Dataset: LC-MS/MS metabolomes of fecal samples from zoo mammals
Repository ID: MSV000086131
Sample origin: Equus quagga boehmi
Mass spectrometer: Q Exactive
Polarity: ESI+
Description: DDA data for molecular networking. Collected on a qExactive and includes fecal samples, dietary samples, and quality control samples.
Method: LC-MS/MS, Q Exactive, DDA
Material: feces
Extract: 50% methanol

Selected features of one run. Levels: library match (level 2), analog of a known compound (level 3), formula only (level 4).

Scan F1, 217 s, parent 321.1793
196.0966|1.00 [C10H14NO3+ (loss of C7H11NO)] 261.1595|0.23 [C15H21N2O2+ (loss of C2H4O2)] 126.0913|0.19 [C7H12NO+ (loss of C10H13NO3)] 233.1648|0.12 [C14H21N2O+ (loss of C3H4O3)] 108.0806|0.12 [C7H10N+] 180.1017|0.10 [C10H14NO2+ (loss of C7H11NO2)] 303.1689|0.10 168.1017|0.09 [C9H14NO2+ (loss of C8H11NO2)] 83.0855|0.07 [C6H11+] 136.0755|0.06 [C8H10NO+ (loss of C9H15NO3)] 321.1784|0.05 [C17H25N2O4+ (precursor)] 275.1751|0.05 [C16H23N2O2+ (loss of CH2O2)] 178.0858|0.04 124.0757|0.04
ID: Best ion formula, uncertain: C17H25N2O4+.

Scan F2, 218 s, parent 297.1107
159.0804|1.00 [C11H11O+ (loss of C7H6O3)] 203.0700|0.34 [C12H11O3+ (loss of C6H6O)] 145.0648|0.33 [C10H9O+ (loss of C8H8O3)] 131.0854|0.28 [C10H11+ (loss of C8H6O4)] 261.0905|0.14 [C18H13O2+ (loss of 2 H2O)] 107.0490|0.11 [C7H7O+ (loss of C11H10O3)] 133.0648|0.10 [C9H9O+ (loss of C9H8O3)] 279.1010|0.06 [C18H15O3+ (loss of H2O)] 144.0569|0.05 141.0696|0.04 [C11H9+ (loss of C7H8O4)] 251.1063|0.04 [C17H15O2+ (loss of CH2O2)] 157.0646|0.04 169.0759|0.03 175.0754|0.03
ID: Composition C18H17O4+; not identified further.

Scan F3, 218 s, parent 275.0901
229.0855|1.00 [C14H13O3+ (loss of CH2O2)] 135.0439|0.29 [C8H7O2+ (loss of C7H8O3)] 119.0490|0.16 [C8H7O+ (loss of C7H8O4)] 211.0750|0.11 [C14H11O2+ (loss of CH2O2 + H2O)] 107.0490|0.06 [C7H7O+ (loss of C8H8O4)] 183.0801|0.05 [C13H11O+ (loss of C2H4O4)]
ID: Likely formula C15H14O5 ([M+H]+, ion C15H15O5+). Class: Stilbenes.

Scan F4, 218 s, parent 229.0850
135.0439|1.00 [C8H7O2+ (loss of C6H6O)] 229.0854|0.65 [C14H13O3+ (precursor)] 119.0491|0.62 [C8H7O+ (loss of C6H6O2)] 107.0490|0.52 [C7H7O+ (loss of C7H6O2)] 164.9844|0.52 209.0597|0.37 91.0542|0.25 [C7H7+ (loss of C7H6O3)] 183.0804|0.20 [C13H11O+ (loss of CH2O2)] 211.0751|0.18 [C14H11O2+ (loss of H2O)] 188.0004|0.17 199.0078|0.14 113.9635|0.13 115.0866|0.12 111.0441|0.09 [C6H7O2+ (loss of C8H6O)]
ID: Tentative: Resveratrol (C14H12O3, [M+H]+), Oc1ccc(C=Cc2cc(O)cc(O)c2)cc1, or a close isomer. Class: Phenylpropanoids and polyketides / Stilbenes. Co-elutes with F3, which gives this ion as a fragment: possibly formed in the source.

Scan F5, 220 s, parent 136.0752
136.0756|1.00 [C8H10NO+ (precursor)] 91.0542|0.17 [C7H7+ (loss of CH3NO)] 113.9636|0.15 94.0650|0.13 [C6H8N+ (loss of C2H2O)] 93.0698|0.12 [C7H9+ (loss of HNCO)] 107.0854|0.09 108.0807|0.05 [C7H10N+ (loss of CO)] 79.0542|0.05 [C6H7+ (loss of C2H3NO)] 131.9740|0.05 60.0447|0.04 [C2H6NO+ (loss of C6H4)] 126.0548|0.03 107.0493|0.03 [C7H7O+ (loss of CH3N)] 95.0491|0.03 [C6H7O+ (loss of C2H3N)] 109.0645|0.02 [C7H9O+ (loss of HCN)]
ID: Composition C8H10NO+; not identified further.

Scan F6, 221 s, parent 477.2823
301.1793|1.00 [C19H25O3+ (loss of C8H16O4)] 255.1739|0.60 [C18H23O+] 237.1635|0.40 [C18H21+] 283.1688|0.33 [C19H23O2+ (loss of C8H18O5)] 147.1167|0.17 [C11H15+] 109.0647|0.17 [C7H9O+] 239.1791|0.13 [C18H23+] 265.1585|0.11 145.1011|0.09 [C11H13+] 257.1898|0.07 [C18H25O+] 141.0906|0.04 197.1323|0.04 295.0591|0.04 129.0544|0.03
ID: Composition C27H41O7+; not identified further.

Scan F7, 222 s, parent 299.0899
299.0908|1.00 [C17H15O5+ (precursor)] 253.0854|0.95 [C16H13O3+ (loss of CH2O2)] 257.0805|0.43 [C15H13O4+ (loss of C2H2O)] 225.0908|0.19 [C15H13O2+ (loss of C2H2O3)] 161.0598|0.14 [C10H9O2+ (loss of C7H6O3)] 271.0953|0.09 189.0539|0.08 [C11H9O3+ (loss of C6H6O2)] 123.0440|0.08 [C7H7O2+ (loss of C10H8O3)] 281.0821|0.08 107.0492|0.06 [C7H7O+ (loss of C10H8O4)] 211.0745|0.04 [C14H11O2+ (loss of C3H4O3)] 147.0804|0.04
ID: Composition C17H15O5+; not identified further.

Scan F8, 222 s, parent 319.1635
319.1650|1.00 [C17H23N2O4+ (precursor)] 257.1644|0.71 [C16H21N2O+ (loss of CH2O3)] 301.1545|0.68 [C17H21N2O3+ (loss of H2O)] 290.1620|0.44 [C16H22N2O3+•] 301.1180|0.31 283.1435|0.22 [C17H19N2O2+ (loss of 2 H2O)] 229.1336|0.22 [C14H17N2O+ (loss of C3H6O3)] 227.1024|0.15 [C10H15N2O4+ (loss of C7H8)] 166.0864|0.13 [C9H12NO2+ (loss of C8H11NO2)] 194.0809|0.13 [C10H12NO3+ (loss of C7H11NO)] 269.1277|0.11 [C16H17N2O2+ (loss of CH6O2)] 164.0703|0.11 [C9H10NO2+ (loss of C8H13NO2)] 272.1518|0.10 [C16H20N2O2+•] 148.0758|0.09 [C9H10NO+ (loss of C8H13NO3)]
ID: Best ion formula, uncertain: C17H23N2O4+.
